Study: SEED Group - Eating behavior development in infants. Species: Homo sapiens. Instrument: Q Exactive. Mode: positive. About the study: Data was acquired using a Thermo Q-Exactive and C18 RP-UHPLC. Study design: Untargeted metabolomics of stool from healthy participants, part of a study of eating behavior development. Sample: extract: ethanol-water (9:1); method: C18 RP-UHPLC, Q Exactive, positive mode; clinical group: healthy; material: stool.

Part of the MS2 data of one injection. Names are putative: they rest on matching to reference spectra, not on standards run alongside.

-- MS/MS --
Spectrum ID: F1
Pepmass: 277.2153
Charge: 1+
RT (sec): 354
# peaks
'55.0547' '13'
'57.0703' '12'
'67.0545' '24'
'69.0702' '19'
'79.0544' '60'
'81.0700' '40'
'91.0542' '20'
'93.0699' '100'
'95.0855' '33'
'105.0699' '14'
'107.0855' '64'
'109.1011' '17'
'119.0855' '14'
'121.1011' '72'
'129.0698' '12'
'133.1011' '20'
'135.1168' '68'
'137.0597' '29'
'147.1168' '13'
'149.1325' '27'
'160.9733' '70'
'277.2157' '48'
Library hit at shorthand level: FA 18:3;O | C18H30O3 | [M+H-H2O]+. Compound class: fatty acid.
Assigned peaks: m/z 277.2157 C18H29O2+ (precursor) | m/z 149.1325 C11H17+ (C7H12O2 lost) | m/z 147.1168 C11H15+ (C7H14O2 lost) | m/z 135.1168 C10H15+ (C8H14O2 lost) | m/z 133.1011 C10H13+ (C8H16O2 lost) | m/z 129.0698 C10H9+ (C8H20O2 lost) | m/z 119.0855 C9H11+ (C9H18O2 lost) | m/z 109.1011 C8H13+ (C10H16O2 lost) | m/z 107.0855 C8H11+ (C10H18O2 lost) | m/z 105.0699 C8H9+ (C10H20O2 lost) | m/z 95.0855 C7H11+ (C11H18O2 lost) | m/z 93.0699 C7H9+ (C11H20O2 lost) | m/z 91.0542 C7H7+ (C11H22O2 lost) | m/z 81.0700 C6H9+ (C12H20O2 lost) | m/z 79.0544 C6H7+ (C12H22O2 lost) | m/z 69.0702 C5H9+ | m/z 67.0545 C5H7+ | m/z 57.0703 C4H9+ | m/z 55.0547 C4H7+

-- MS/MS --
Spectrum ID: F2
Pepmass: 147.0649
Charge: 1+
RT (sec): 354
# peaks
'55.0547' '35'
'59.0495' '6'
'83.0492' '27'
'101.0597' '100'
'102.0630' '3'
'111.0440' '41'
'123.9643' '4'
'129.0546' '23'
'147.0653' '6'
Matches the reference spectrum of adipic acid. Formula C6H10O4, ion [M+H]+, structure O=C(O)CCCCC(=O)O. No standard was run, so an isomer is possible.
Assigned peaks: m/z 147.0653 C6H11O4+ (precursor) | m/z 129.0546 C6H9O3+ (H2O lost) | m/z 111.0440 C6H7O2+ (2 H2O lost) | m/z 101.0597 C5H9O2+ (CH2O2 lost) | m/z 83.0492 C5H7O+ (CH2O2 + H2O lost) | m/z 59.0495 C3H7O+ (C3H4O3 lost) | m/z 55.0547 C4H7+ (C2H4O4 lost)

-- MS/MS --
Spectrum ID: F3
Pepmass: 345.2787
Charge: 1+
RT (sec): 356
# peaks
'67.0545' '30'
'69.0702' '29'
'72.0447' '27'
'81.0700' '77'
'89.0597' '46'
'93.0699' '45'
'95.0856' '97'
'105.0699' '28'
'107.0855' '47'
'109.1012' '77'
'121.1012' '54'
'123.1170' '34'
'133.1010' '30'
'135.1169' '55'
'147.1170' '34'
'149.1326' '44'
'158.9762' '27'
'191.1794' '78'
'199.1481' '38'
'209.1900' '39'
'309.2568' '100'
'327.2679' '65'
Ion formula C23H37O2+; adduct and structure open. Class: Steroids and steroid derivatives.
Assigned peaks: m/z 327.2679 C23H35O+ (H2O lost) | m/z 309.2568 C23H33+ (2 H2O lost) | m/z 209.1900 C14H25O+ (C9H12O lost) | m/z 199.1481 C15H19+ (C8H18O2 lost) | m/z 191.1794 C14H23+ (C9H14O2 lost) | m/z 149.1326 C11H17+ (C12H20O2 lost) | m/z 147.1170 C11H15+ (C12H22O2 lost) | m/z 135.1169 C10H15+ | m/z 133.1010 C10H13+ | m/z 123.1170 C9H15+ | m/z 109.1012 C8H13+ | m/z 107.0855 C8H11+ | m/z 105.0699 C8H9+ | m/z 95.0856 C7H11+ | m/z 93.0699 C7H9+ | m/z 81.0700 C6H9+ | m/z 69.0702 C5H9+ | m/z 67.0545 C5H7+
Ranked candidates: Becocalcidiol, C=C1C(O)CC(=CC=C2CCCC3(C)C2CCC3C(C)CC)CC1O as [M+H]+: 0.05 | CC(CCC(=O)O)C1CCC2C1CCC1C2CCC2CC(O)CCC21C as [M+H-H2O]+: 0.05 | Cardanolide, CC12CCCCC1CCC1C2CCC2(C)C(C3COC(=O)C3)CCC12 as [M+H]+: 0.03 | CC(CC=O)C1CCC2C3CCC4CC(O)CCC4(C)C3CC(O)C12C as [M+H-H2O]+ (in silico): 0.03 | not listed: 0.84

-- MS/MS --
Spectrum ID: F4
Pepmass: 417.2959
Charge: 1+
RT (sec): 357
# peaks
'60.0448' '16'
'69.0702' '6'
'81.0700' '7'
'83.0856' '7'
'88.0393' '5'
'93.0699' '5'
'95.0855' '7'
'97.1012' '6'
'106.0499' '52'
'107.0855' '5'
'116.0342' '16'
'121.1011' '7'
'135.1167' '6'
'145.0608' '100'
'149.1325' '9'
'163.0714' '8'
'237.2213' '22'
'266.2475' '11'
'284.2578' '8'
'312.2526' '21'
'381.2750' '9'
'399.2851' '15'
C21H41N2O6+; most likely C21H40N2O6 as [M+H]+. No structure assigned.
Assigned peaks: m/z 399.2851 C21H39N2O5+ (H2O lost) | m/z 381.2750 C21H37N2O4+ (2 H2O lost) | m/z 312.2526 C18H34NO3+ (C3H7NO3 lost) | m/z 284.2578 C17H34NO2+ (C4H7NO4 lost) | m/z 266.2475 C17H32NO+ (C4H9NO5 lost) | m/z 237.2213 C16H29O+ (C5H12N2O5 lost) | m/z 163.0714 C5H11N2O4+ | m/z 149.1325 C11H17+ | m/z 145.0608 C5H9N2O3+ | m/z 135.1167 C10H15+ | m/z 116.0342 C4H6NO3+ | m/z 107.0855 C8H11+ | m/z 106.0499 C3H8NO3+ | m/z 97.1012 C7H13+ | m/z 95.0855 C7H11+ | m/z 93.0699 C7H9+ | m/z 88.0393 C3H6NO2+ | m/z 83.0856 C6H11+ | m/z 81.0700 C6H9+ | m/z 69.0702 C5H9+ | m/z 60.0448 C2H6NO+
Ranked candidates for C21H40N2O6 [M+H]+: CCCCCCCCCCCCCC(O)CC(=O)NCC(=O)NC(CO)C(=O)O (in silico): 0.15 | CC(C)CCCCCCCCCCC(O)CC(=O)NCC(=O)NC(CO)C(=O)O (in silico): 0.06 | not listed: 0.79

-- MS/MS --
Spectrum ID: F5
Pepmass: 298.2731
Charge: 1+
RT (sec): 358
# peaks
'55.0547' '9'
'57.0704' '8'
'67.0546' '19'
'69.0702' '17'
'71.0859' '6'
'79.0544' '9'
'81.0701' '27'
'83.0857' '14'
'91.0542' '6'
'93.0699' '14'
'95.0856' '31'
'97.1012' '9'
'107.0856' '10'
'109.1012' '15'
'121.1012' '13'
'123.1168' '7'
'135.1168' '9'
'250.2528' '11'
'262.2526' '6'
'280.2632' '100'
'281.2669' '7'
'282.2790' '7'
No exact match. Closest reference: SPB 17:1;O2 ([M+H]+ 286.2741), shifted by +12.0000 (+C). So [M+H]+ of C18H35NO2. The scaffold is a hypothesis.
Assigned peaks: m/z 280.2632 C18H34NO+ (H2O lost) | m/z 262.2526 C18H32N+ (2 H2O lost) | m/z 250.2528 C17H32N+ (CH4O2 lost) | m/z 135.1168 C10H15+ (C8H21NO2 lost) | m/z 123.1168 C9H15+ (C9H21NO2 lost) | m/z 109.1012 C8H13+ (C10H23NO2 lost) | m/z 107.0856 C8H11+ (C10H25NO2 lost) | m/z 97.1012 C7H13+ | m/z 95.0856 C7H11+ | m/z 93.0699 C7H9+ | m/z 91.0542 C7H7+ | m/z 83.0857 C6H11+ | m/z 81.0701 C6H9+ | m/z 79.0544 C6H7+ | m/z 71.0859 C5H11+ | m/z 69.0702 C5H9+ | m/z 67.0546 C5H7+ | m/z 57.0704 C4H9+ | m/z 55.0547 C4H7+

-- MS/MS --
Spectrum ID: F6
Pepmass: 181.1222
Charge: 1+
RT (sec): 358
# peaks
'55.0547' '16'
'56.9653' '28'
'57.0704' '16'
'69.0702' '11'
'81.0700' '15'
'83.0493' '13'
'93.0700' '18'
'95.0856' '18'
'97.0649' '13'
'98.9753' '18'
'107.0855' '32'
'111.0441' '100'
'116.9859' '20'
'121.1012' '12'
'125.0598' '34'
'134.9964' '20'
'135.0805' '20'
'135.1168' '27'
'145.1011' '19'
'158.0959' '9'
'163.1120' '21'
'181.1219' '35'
Ion formula C11H17O2+; adduct and structure open.
Assigned peaks: m/z 181.1219 C11H17O2+ (precursor) | m/z 163.1120 C11H15O+ (H2O lost) | m/z 145.1011 C11H13+ (2 H2O lost) | m/z 135.1168 C10H15+ (CH2O2 lost) | m/z 135.0805 C9H11O+ (C2H6O lost) | m/z 125.0598 C7H9O2+ (C4H8 lost) | m/z 111.0441 C6H7O2+ (C5H10 lost) | m/z 107.0855 C8H11+ (C3H6O2 lost) | m/z 97.0649 C6H9O+ (C5H8O lost) | m/z 95.0856 C7H11+ (C4H6O2 lost) | m/z 93.0700 C7H9+ (C4H8O2 lost) | m/z 83.0493 C5H7O+ (C6H10O lost) | m/z 81.0700 C6H9+ (C5H8O2 lost) | m/z 69.0702 C5H9+ (C6H8O2 lost) | m/z 57.0704 C4H9+ (C7H8O2 lost) | m/z 55.0547 C4H7+ (C7H10O2 lost)

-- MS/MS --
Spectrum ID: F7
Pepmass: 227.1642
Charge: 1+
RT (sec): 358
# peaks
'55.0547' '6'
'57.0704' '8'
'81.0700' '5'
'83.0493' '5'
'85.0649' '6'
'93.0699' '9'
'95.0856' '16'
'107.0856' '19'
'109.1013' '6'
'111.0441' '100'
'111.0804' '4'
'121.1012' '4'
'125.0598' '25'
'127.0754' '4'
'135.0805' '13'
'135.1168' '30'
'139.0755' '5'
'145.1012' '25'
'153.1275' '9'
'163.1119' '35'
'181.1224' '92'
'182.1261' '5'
Ion formula C13H23O3+; adduct and structure open.
Assigned peaks: m/z 181.1224 C11H17O2+ (C2H6O lost) | m/z 163.1119 C11H15O+ (C2H8O2 lost) | m/z 153.1275 C10H17O+ (C3H6O2 lost) | m/z 145.1012 C11H13+ (C2H10O3 lost) | m/z 139.0755 C8H11O2+ (C5H12O lost) | m/z 135.1168 C10H15+ (C3H8O3 lost) | m/z 127.0754 C7H11O2+ (C6H12O lost) | m/z 125.0598 C7H9O2+ (C6H14O lost) | m/z 111.0441 C6H7O2+ (C7H16O lost) | m/z 109.1013 C8H13+ (C5H10O3 lost) | m/z 107.0856 C8H11+ (C5H12O3 lost) | m/z 95.0856 C7H11+ (C6H12O3 lost) | m/z 93.0699 C7H9+ (C6H14O3 lost) | m/z 85.0649 C5H9O+ (C8H14O2 lost) | m/z 83.0493 C5H7O+ (C8H16O2 lost) | m/z 81.0700 C6H9+ (C7H14O3 lost) | m/z 57.0704 C4H9+ (C9H14O3 lost) | m/z 55.0547 C4H7+ (C9H16O3 lost)

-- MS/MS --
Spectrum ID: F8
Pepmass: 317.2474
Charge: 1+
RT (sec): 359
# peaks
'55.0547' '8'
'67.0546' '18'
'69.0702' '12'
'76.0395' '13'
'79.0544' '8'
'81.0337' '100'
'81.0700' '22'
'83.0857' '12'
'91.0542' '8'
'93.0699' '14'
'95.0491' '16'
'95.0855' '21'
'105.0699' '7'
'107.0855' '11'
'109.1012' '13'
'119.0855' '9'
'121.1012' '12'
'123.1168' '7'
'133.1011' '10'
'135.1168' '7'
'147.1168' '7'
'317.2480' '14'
Ion formula C21H33O2+; adduct and structure open.
Assigned peaks: m/z 317.2480 C21H33O2+ (precursor) | m/z 147.1168 C11H15+ (C10H18O2 lost) | m/z 135.1168 C10H15+ (C11H18O2 lost) | m/z 133.1011 C10H13+ (C11H20O2 lost) | m/z 123.1168 C9H15+ (C12H18O2 lost) | m/z 119.0855 C9H11+ (C12H22O2 lost) | m/z 109.1012 C8H13+ | m/z 107.0855 C8H11+ | m/z 105.0699 C8H9+ | m/z 95.0855 C7H11+ | m/z 95.0491 C6H7O+ | m/z 93.0699 C7H9+ | m/z 91.0542 C7H7+ | m/z 83.0857 C6H11+ | m/z 81.0700 C6H9+ | m/z 81.0337 C5H5O+ | m/z 79.0544 C6H7+ | m/z 69.0702 C5H9+ | m/z 67.0546 C5H7+ | m/z 55.0547 C4H7+

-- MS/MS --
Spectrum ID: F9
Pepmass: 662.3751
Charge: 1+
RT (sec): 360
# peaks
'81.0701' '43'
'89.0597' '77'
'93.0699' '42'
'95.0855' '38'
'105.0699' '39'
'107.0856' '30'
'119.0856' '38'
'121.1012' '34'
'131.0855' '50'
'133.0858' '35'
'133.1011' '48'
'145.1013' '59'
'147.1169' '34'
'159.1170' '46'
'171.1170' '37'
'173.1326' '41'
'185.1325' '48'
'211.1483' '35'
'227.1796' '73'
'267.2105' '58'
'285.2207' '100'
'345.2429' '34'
C32H56NO13+; most likely C32H52O13 as [M+NH4]+. No structure assigned.
Assigned peaks: m/z 345.2429 C22H33O3+ | m/z 285.2207 C20H29O+ | m/z 267.2105 C20H27+ | m/z 227.1796 C17H23+ | m/z 211.1483 C16H19+ | m/z 185.1325 C14H17+ | m/z 173.1326 C13H17+ | m/z 171.1170 C13H15+ | m/z 159.1170 C12H15+ | m/z 147.1169 C11H15+ | m/z 145.1013 C11H13+ | m/z 133.1011 C10H13+ | m/z 133.0858 C6H13O3+ | m/z 131.0855 C10H11+ | m/z 119.0856 C9H11+ | m/z 107.0856 C8H11+ | m/z 105.0699 C8H9+ | m/z 95.0855 C7H11+ | m/z 93.0699 C7H9+ | m/z 89.0597 C4H9O2+ | m/z 81.0701 C6H9+

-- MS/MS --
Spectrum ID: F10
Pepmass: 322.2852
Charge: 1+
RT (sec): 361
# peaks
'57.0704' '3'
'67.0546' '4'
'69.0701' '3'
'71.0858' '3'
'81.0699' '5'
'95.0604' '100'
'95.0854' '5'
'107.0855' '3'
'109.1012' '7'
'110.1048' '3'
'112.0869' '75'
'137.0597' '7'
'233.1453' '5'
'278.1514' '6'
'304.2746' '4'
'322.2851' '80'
C19H36N3O+; most likely C19H35N3O as [M+H]+. No structure assigned.
Assigned peaks: m/z 322.2851 C19H36N3O+ (precursor) | m/z 112.0869 C5H10N3+ | m/z 109.1012 C8H13+ | m/z 95.0854 C7H11+ | m/z 95.0604 C5H7N2+ | m/z 81.0699 C6H9+
Ranked candidates for C19H35N3O [M+H]+: histamine-C14:0, CCCCCCCCCCCCCC(=O)NCCc1ncc[nH]1: 0.17 | not listed: 0.83

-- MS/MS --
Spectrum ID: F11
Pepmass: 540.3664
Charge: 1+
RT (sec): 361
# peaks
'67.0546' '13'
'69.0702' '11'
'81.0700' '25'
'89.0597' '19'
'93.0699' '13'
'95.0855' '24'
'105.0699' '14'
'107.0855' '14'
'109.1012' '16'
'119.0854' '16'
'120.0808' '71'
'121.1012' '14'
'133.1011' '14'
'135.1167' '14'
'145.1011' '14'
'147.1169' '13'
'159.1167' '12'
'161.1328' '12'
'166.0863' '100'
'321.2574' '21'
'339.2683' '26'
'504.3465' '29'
Formula C33H49NO5, ion [M+H]+. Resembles Phe-DCA (CC(CCC(=O)NC(Cc1ccccc1)C(=O)O)C1CCC2C3CCC4CC(O)CCC4(C)C3CC(O)C12C) but not peak for peak; possibly an isomer. Could also be Phenylalanine conjugated chenodeoxycholic acid (CC(CCC(=O)NC(Cc1ccccc1)C(=O)O)C1CCC2C3C(O)CC4CC(O)CCC4(C)C3CCC12C).
Assigned peaks: m/z 504.3465 C33H46NO3+ (2 H2O lost) | m/z 339.2683 C24H35O+ | m/z 321.2574 C24H33+ | m/z 166.0863 C9H12NO2+ | m/z 161.1328 C12H17+ | m/z 159.1167 C12H15+ | m/z 147.1169 C11H15+ | m/z 145.1011 C11H13+ | m/z 135.1167 C10H15+ | m/z 133.1011 C10H13+ | m/z 120.0808 C8H10N+ | m/z 119.0854 C9H11+ | m/z 109.1012 C8H13+ | m/z 107.0855 C8H11+ | m/z 105.0699 C8H9+ | m/z 95.0855 C7H11+ | m/z 93.0699 C7H9+ | m/z 81.0700 C6H9+

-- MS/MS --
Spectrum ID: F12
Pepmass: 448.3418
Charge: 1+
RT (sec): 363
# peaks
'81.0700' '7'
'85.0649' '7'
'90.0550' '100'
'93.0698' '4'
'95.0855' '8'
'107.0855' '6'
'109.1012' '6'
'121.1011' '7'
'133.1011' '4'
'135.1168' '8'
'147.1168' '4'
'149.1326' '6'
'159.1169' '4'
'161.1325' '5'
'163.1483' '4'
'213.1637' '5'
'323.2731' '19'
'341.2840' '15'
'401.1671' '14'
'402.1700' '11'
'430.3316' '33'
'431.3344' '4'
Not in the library, but it fragments like Lithocholyl Ethanolamine (CC(CCC(=O)NCCO)C1CCC2C3CCC4CC(O)CCC4(C)C3CCC12C) offset by +27.9949 = +CO. Ion C27H46NO4+, neutral C27H45NO4. The link is tentative.
Assigned peaks: m/z 430.3316 C27H44NO3+ (H2O lost) | m/z 341.2840 C24H37O+ (C3H9NO3 lost) | m/z 323.2731 C24H35+ (C3H11NO4 lost) | m/z 213.1637 C16H21+ | m/z 163.1483 C12H19+ | m/z 161.1325 C12H17+ | m/z 159.1169 C12H15+ | m/z 149.1326 C11H17+ | m/z 147.1168 C11H15+ | m/z 135.1168 C10H15+ | m/z 133.1011 C10H13+ | m/z 109.1012 C8H13+ | m/z 107.0855 C8H11+ | m/z 95.0855 C7H11+ | m/z 93.0698 C7H9+ | m/z 90.0550 C3H8NO2+ | m/z 85.0649 C5H9O+ | m/z 81.0700 C6H9+

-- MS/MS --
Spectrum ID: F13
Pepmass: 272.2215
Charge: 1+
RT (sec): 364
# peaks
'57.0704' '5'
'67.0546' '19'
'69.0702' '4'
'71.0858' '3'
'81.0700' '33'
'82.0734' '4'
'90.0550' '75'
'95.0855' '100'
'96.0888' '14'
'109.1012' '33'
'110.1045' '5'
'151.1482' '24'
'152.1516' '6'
C15H30NO3+; most likely C15H29NO3 as [M+H]+. No structure assigned. Class: Carboxylic acids and derivatives.
Assigned peaks: m/z 151.1482 C11H19+ (C4H11NO3 lost) | m/z 109.1012 C8H13+ (C7H17NO3 lost) | m/z 95.0855 C7H11+ (C8H19NO3 lost) | m/z 90.0550 C3H8NO2+ (C12H22O lost) | m/z 81.0700 C6H9+ (C9H21NO3 lost) | m/z 69.0702 C5H9+ | m/z 67.0546 C5H7+ | m/z 57.0704 C4H9+

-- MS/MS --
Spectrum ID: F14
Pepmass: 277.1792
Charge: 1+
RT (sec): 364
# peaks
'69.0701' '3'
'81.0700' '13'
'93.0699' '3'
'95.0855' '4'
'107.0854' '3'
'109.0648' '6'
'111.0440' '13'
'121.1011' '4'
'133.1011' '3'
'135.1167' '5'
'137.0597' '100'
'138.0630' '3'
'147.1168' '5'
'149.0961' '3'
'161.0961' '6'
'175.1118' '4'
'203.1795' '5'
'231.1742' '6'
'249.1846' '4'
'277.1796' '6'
Ion formula C17H25O3+; adduct and structure open.
Assigned peaks: m/z 277.1796 C17H25O3+ (precursor) | m/z 231.1742 C16H23O+ (CH2O2 lost) | m/z 203.1795 C15H23+ (C2H2O3 lost) | m/z 175.1118 C12H15O+ (C5H10O2 lost) | m/z 161.0961 C11H13O+ (C6H12O2 lost) | m/z 147.1168 C11H15+ (C6H10O3 lost) | m/z 137.0597 C8H9O2+ (C9H16O lost) | m/z 135.1167 C10H15+ (C7H10O3 lost) | m/z 111.0440 C6H7O2+ (C11H18O lost) | m/z 109.0648 C7H9O+ (C10H16O2 lost) | m/z 95.0855 C7H11+ (C10H14O3 lost) | m/z 81.0700 C6H9+ (C11H16O3 lost)

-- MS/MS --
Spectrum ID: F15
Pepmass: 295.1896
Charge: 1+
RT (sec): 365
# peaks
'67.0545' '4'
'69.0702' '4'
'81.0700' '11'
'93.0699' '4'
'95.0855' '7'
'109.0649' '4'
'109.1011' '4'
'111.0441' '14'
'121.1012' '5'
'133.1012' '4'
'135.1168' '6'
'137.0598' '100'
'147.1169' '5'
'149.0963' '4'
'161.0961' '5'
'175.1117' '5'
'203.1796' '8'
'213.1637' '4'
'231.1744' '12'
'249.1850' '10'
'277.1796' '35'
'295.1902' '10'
C17H27O4+; most likely C17H26O4 as [M+H]+. No structure assigned.
Assigned peaks: m/z 295.1902 C17H27O4+ (precursor) | m/z 277.1796 C17H25O3+ (H2O lost) | m/z 249.1850 C16H25O2+ (CH2O2 lost) | m/z 231.1744 C16H23O+ (CH2O2 + H2O lost) | m/z 203.1796 C15H23+ (C2H4O4 lost) | m/z 175.1117 C12H15O+ (C5H12O3 lost) | m/z 161.0961 C11H13O+ (C6H14O3 lost) | m/z 147.1169 C11H15+ (C6H12O4 lost) | m/z 137.0598 C8H9O2+ (C9H18O2 lost) | m/z 135.1168 C10H15+ (C7H12O4 lost) | m/z 133.1012 C10H13+ (C7H14O4 lost) | m/z 111.0441 C6H7O2+ (C11H20O2 lost) | m/z 109.0649 C7H9O+ (C10H18O3 lost) | m/z 95.0855 C7H11+ | m/z 81.0700 C6H9+ | m/z 67.0545 C5H7+

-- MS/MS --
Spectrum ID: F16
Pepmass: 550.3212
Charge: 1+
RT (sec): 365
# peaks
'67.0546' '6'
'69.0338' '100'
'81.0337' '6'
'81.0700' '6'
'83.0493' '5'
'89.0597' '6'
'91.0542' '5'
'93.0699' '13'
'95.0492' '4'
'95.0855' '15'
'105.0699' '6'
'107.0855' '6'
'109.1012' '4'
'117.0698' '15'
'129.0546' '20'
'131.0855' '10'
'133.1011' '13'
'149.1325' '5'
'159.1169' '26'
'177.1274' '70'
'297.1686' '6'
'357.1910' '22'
C26H48NO11+; most likely C26H44O11 as [M+NH4]+. No structure assigned. Class: Carboxylic acids and derivatives.
Assigned peaks: m/z 357.1910 C18H29O7+ (C8H19NO4 lost) | m/z 297.1686 C16H25O5+ | m/z 177.1274 C12H17O+ | m/z 159.1169 C12H15+ | m/z 149.1325 C11H17+ | m/z 133.1011 C10H13+ | m/z 131.0855 C10H11+ | m/z 129.0546 C6H9O3+ | m/z 117.0698 C9H9+ | m/z 109.1012 C8H13+ | m/z 107.0855 C8H11+ | m/z 105.0699 C8H9+ | m/z 95.0855 C7H11+ | m/z 95.0492 C6H7O+ | m/z 93.0699 C7H9+ | m/z 91.0542 C7H7+ | m/z 89.0597 C4H9O2+ | m/z 83.0493 C5H7O+ | m/z 81.0700 C6H9+ | m/z 81.0337 C5H5O+ | m/z 69.0338 C4H5O+ | m/z 67.0546 C5H7+

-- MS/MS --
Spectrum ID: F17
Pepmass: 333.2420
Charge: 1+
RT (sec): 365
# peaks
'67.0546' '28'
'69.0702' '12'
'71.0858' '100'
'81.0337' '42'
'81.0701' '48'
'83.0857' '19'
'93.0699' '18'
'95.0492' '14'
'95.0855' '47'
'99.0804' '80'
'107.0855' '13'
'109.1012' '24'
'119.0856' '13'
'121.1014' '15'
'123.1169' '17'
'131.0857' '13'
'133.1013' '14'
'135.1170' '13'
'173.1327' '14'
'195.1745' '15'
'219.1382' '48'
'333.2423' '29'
Ion formula C21H33O3+; adduct and structure open.
Assigned peaks: m/z 333.2423 C21H33O3+ (precursor) | m/z 219.1382 C14H19O2+ (C7H14O lost) | m/z 195.1745 C13H23O+ (C8H10O2 lost) | m/z 173.1327 C13H17+ (C8H16O3 lost) | m/z 135.1170 C10H15+ (C11H18O3 lost) | m/z 133.1013 C10H13+ | m/z 131.0857 C10H11+ | m/z 123.1169 C9H15+ | m/z 119.0856 C9H11+ | m/z 109.1012 C8H13+ | m/z 107.0855 C8H11+ | m/z 99.0804 C6H11O+ | m/z 95.0855 C7H11+ | m/z 95.0492 C6H7O+ | m/z 93.0699 C7H9+ | m/z 83.0857 C6H11+ | m/z 81.0701 C6H9+ | m/z 81.0337 C5H5O+ | m/z 71.0858 C5H11+ | m/z 69.0702 C5H9+ | m/z 67.0546 C5H7+

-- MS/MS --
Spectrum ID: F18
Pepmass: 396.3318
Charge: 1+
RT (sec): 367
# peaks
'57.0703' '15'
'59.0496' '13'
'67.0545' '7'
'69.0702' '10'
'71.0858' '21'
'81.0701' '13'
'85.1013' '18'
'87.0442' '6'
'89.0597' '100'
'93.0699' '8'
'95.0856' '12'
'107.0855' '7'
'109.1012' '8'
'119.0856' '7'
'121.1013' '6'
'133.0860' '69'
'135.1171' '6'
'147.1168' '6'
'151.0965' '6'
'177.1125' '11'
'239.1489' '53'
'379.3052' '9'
C20H46NO6+; most likely C20H42O6 as [M+NH4]+. No structure assigned. Class: Organooxygen compounds.
Assigned peaks: m/z 379.3052 C20H43O6+ (NH3 lost) | m/z 239.1489 C10H23O6+ (C10H23N lost) | m/z 177.1125 C8H17O4+ | m/z 151.0965 C6H15O4+ | m/z 147.1168 C11H15+ | m/z 135.1171 C10H15+ | m/z 133.0860 C6H13O3+ | m/z 119.0856 C9H11+ | m/z 109.1012 C8H13+ | m/z 107.0855 C8H11+ | m/z 95.0856 C7H11+ | m/z 93.0699 C7H9+ | m/z 89.0597 C4H9O2+ | m/z 87.0442 C4H7O2+ | m/z 85.1013 C6H13+ | m/z 81.0701 C6H9+ | m/z 71.0858 C5H11+ | m/z 69.0702 C5H9+ | m/z 67.0545 C5H7+ | m/z 59.0496 C3H7O+ | m/z 57.0703 C4H9+
Ranked candidates for C20H42O6 [M+NH4]+: 2-[2-[2-[2-(2-decoxyethoxy)ethoxy]ethoxy]ethoxy]ethanol, CCCCCCCCCCOCCOCCOCCOCCOCCO: 0.52 | CCCCC(C)CCCCOCCOCCOCCOCCOCCO: 0.06 | CCCCCCC(C)CCOCCOCCOCCOCCOCCO: 0.05 | CC(C)CCCCCCCOCCOCCOCCOCCOCCO: 0.04 | CCCCCC(C)CCCOCCOCCOCCOCCOCCO: 0.04 | not listed: 0.29

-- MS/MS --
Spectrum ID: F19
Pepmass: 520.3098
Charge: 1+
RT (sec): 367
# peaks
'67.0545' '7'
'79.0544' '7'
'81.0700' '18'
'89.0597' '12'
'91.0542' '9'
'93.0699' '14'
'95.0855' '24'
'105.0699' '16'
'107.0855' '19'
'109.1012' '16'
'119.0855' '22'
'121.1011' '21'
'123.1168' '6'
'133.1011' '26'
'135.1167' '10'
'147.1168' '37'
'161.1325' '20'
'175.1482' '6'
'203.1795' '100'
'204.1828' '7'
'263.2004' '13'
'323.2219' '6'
Level 4: C25H42O10 | [M+NH4]+.
Assigned peaks: m/z 323.2219 C19H31O4+ (C6H15NO6 lost) | m/z 263.2004 C17H27O2+ | m/z 203.1795 C15H23+ | m/z 175.1482 C13H19+ | m/z 161.1325 C12H17+ | m/z 147.1168 C11H15+ | m/z 135.1167 C10H15+ | m/z 133.1011 C10H13+ | m/z 123.1168 C9H15+ | m/z 119.0855 C9H11+ | m/z 109.1012 C8H13+ | m/z 107.0855 C8H11+ | m/z 105.0699 C8H9+ | m/z 95.0855 C7H11+ | m/z 93.0699 C7H9+ | m/z 91.0542 C7H7+ | m/z 89.0597 C4H9O2+ | m/z 81.0700 C6H9+ | m/z 79.0544 C6H7+ | m/z 67.0545 C5H7+

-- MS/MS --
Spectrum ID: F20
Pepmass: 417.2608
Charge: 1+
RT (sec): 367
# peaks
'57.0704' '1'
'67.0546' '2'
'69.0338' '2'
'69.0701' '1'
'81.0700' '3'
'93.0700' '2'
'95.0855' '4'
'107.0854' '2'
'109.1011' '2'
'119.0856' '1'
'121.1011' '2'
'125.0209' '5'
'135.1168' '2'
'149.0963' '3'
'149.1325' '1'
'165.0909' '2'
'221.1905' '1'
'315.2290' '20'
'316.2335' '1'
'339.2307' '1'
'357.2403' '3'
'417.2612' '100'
C23H38NaO5+; most likely C23H38O5 as [M+Na]+. No structure assigned.
Assigned peaks: m/z 417.2612 C23H38NaO5+ (precursor) | m/z 357.2403 C21H34NaO3+ (C2H4O2 lost) | m/z 315.2290 C19H32NaO2+ (C4H6O3 lost) | m/z 221.1905 C15H25O+ (C8H13NaO4 lost) | m/z 165.0909 C10H13O2+ | m/z 149.1325 C11H17+ | m/z 149.0963 C10H13O+ | m/z 135.1168 C10H15+ | m/z 125.0209 C4H6NaO3+ | m/z 119.0856 C9H11+ | m/z 109.1011 C8H13+ | m/z 107.0854 C8H11+ | m/z 95.0855 C7H11+ | m/z 93.0700 C7H9+ | m/z 81.0700 C6H9+ | m/z 69.0701 C5H9+ | m/z 69.0338 C4H5O+ | m/z 67.0546 C5H7+ | m/z 57.0704 C4H9+

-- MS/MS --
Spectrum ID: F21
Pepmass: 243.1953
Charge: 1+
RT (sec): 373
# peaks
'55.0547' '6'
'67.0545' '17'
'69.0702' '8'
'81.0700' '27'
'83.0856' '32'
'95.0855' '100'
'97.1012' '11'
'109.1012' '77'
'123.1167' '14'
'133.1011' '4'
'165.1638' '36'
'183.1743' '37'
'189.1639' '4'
Ion formula C14H27O3+; adduct and structure open.
Assigned peaks: m/z 183.1743 C12H23O+ (C2H4O2 lost) | m/z 165.1638 C12H21+ (C2H6O3 lost) | m/z 123.1167 C9H15+ (C5H12O3 lost) | m/z 109.1012 C8H13+ (C6H14O3 lost) | m/z 97.1012 C7H13+ (C7H14O3 lost) | m/z 95.0855 C7H11+ (C7H16O3 lost) | m/z 83.0856 C6H11+ (C8H16O3 lost) | m/z 81.0700 C6H9+ (C8H18O3 lost) | m/z 69.0702 C5H9+ (C9H18O3 lost) | m/z 67.0545 C5H7+ (C9H20O3 lost) | m/z 55.0547 C4H7+ (C10H20O3 lost)
Ranked candidates for C14H26O3 [M+H]+: [(Z)-12-hydroxydodec-9-enyl] acetate, CC(=O)OCCCCCCCCC=CCCO: 0.15 | not listed: 0.85

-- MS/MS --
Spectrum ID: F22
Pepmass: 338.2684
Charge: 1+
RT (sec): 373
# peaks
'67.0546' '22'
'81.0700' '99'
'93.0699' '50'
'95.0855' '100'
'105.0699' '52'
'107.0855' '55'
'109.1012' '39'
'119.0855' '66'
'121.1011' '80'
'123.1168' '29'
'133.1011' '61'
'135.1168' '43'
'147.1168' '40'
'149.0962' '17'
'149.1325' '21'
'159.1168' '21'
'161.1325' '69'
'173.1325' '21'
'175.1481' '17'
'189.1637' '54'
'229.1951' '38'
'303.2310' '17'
C20H36NO3+; most likely C20H32O3 as [M+NH4]+. No structure assigned.
Assigned peaks: m/z 303.2310 C20H31O2+ (H2O + NH3 lost) | m/z 229.1951 C17H25+ (C3H11NO3 lost) | m/z 189.1637 C14H21+ (C6H15NO3 lost) | m/z 175.1481 C13H19+ (C7H17NO3 lost) | m/z 173.1325 C13H17+ (C7H19NO3 lost) | m/z 161.1325 C12H17+ (C8H19NO3 lost) | m/z 159.1168 C12H15+ (C8H21NO3 lost) | m/z 149.1325 C11H17+ (C9H19NO3 lost) | m/z 149.0962 C10H13O+ (C10H23NO2 lost) | m/z 147.1168 C11H15+ (C9H21NO3 lost) | m/z 135.1168 C10H15+ | m/z 133.1011 C10H13+ | m/z 123.1168 C9H15+ | m/z 119.0855 C9H11+ | m/z 109.1012 C8H13+ | m/z 107.0855 C8H11+ | m/z 105.0699 C8H9+ | m/z 95.0855 C7H11+ | m/z 93.0699 C7H9+ | m/z 81.0700 C6H9+ | m/z 67.0546 C5H7+

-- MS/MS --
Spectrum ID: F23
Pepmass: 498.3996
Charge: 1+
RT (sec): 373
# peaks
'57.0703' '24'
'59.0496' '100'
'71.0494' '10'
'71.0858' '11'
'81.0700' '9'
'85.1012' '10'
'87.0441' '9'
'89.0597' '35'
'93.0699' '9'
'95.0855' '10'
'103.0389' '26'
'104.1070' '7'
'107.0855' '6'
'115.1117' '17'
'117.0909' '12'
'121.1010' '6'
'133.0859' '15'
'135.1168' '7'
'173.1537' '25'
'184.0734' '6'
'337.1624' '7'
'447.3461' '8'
C25H56NO8+; most likely C25H52O8 as [M+NH4]+. No structure assigned. Class: Organooxygen compounds.
Assigned peaks: m/z 173.1537 C10H21O2+ | m/z 135.1168 C10H15+ | m/z 133.0859 C6H13O3+ | m/z 117.0909 C6H13O2+ | m/z 115.1117 C7H15O+ | m/z 107.0855 C8H11+ | m/z 103.0389 C4H7O3+ | m/z 95.0855 C7H11+ | m/z 93.0699 C7H9+ | m/z 89.0597 C4H9O2+ | m/z 87.0441 C4H7O2+ | m/z 85.1012 C6H13+ | m/z 81.0700 C6H9+ | m/z 71.0858 C5H11+ | m/z 71.0494 C4H7O+ | m/z 59.0496 C3H7O+ | m/z 57.0703 C4H9+
Ranked candidates for C25H52O8 [M+NH4]+: CCCCOCC(C)OCC(C)OCC(C)OCC(C)OCC(C)OCC(C)OCC(C)O: 0.36 | CCCCOC(C)COC(C)COC(C)COC(C)COC(C)COC(C)COC(C)CO: 0.07 | CCC(C)OCC(C)OCC(C)OCC(C)OCC(C)OCC(C)OCC(C)OCC(C)O: 0.05 | CC(C)COC(C)COC(C)COC(C)COC(C)COC(C)COC(C)COC(C)CO: 0.04 | not listed: 0.48

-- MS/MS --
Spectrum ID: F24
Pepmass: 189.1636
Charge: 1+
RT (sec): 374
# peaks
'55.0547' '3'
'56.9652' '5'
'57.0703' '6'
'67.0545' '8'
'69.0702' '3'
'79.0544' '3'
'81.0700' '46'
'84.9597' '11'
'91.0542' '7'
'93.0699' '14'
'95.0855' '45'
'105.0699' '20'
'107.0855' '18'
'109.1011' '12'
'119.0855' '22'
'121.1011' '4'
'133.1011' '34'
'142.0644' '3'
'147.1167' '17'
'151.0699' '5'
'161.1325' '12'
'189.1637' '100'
Ion formula C14H21+; adduct and structure open.
Assigned peaks: m/z 189.1637 C14H21+ (precursor) | m/z 161.1325 C12H17+ (C2H4 lost) | m/z 147.1167 C11H15+ (C3H6 lost) | m/z 133.1011 C10H13+ (C4H8 lost) | m/z 119.0855 C9H11+ (C5H10 lost) | m/z 109.1011 C8H13+ (C6H8 lost) | m/z 107.0855 C8H11+ (C6H10 lost) | m/z 105.0699 C8H9+ (C6H12 lost) | m/z 95.0855 C7H11+ (C7H10 lost) | m/z 93.0699 C7H9+ (C7H12 lost) | m/z 91.0542 C7H7+ (C7H14 lost) | m/z 81.0700 C6H9+ (C8H12 lost) | m/z 79.0544 C6H7+ (C8H14 lost) | m/z 69.0702 C5H9+ (C9H12 lost) | m/z 67.0545 C5H7+ (C9H14 lost) | m/z 57.0703 C4H9+ (C10H12 lost) | m/z 55.0547 C4H7+ (C10H14 lost)

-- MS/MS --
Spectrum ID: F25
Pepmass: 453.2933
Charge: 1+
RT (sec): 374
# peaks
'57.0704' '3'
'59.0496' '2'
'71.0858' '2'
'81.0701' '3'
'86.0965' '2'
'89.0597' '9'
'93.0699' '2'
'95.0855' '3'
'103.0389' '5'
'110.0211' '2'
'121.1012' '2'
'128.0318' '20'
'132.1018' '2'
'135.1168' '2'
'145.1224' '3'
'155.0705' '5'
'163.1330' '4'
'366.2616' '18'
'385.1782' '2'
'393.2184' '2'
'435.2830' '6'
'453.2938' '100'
C22H42N2NaO6+; most likely C22H42N2O6 as [M+Na]+. No structure assigned. Class: Carboxylic acids and derivatives.
Assigned peaks: m/z 453.2938 C22H42N2NaO6+ (precursor) | m/z 435.2830 C22H40N2NaO5+ (H2O lost) | m/z 366.2616 C19H37NNaO4+ (C3H5NO2 lost) | m/z 163.1330 C8H19O3+ | m/z 155.0705 C8H11O3+ | m/z 145.1224 C8H17O2+ | m/z 135.1168 C10H15+ | m/z 132.1018 C6H14NO2+ | m/z 128.0318 C3H7NNaO3+ | m/z 110.0211 C3H5NNaO2+ | m/z 103.0389 C4H7O3+ | m/z 95.0855 C7H11+ | m/z 93.0699 C7H9+ | m/z 86.0965 C5H12N+ | m/z 81.0701 C6H9+ | m/z 71.0858 C5H11+ | m/z 59.0496 C3H7O+ | m/z 57.0704 C4H9+
Ranked candidates for C22H42N2O6 [M+Na]+: N-3-hydroxy-13-methyl-hexadecanoyl glycyl-serine, CC(C)CCCCCCCCCCCC(O)CC(=O)NCC(=O)NC(CO)C(=O)O: 0.10 | not listed: 0.90
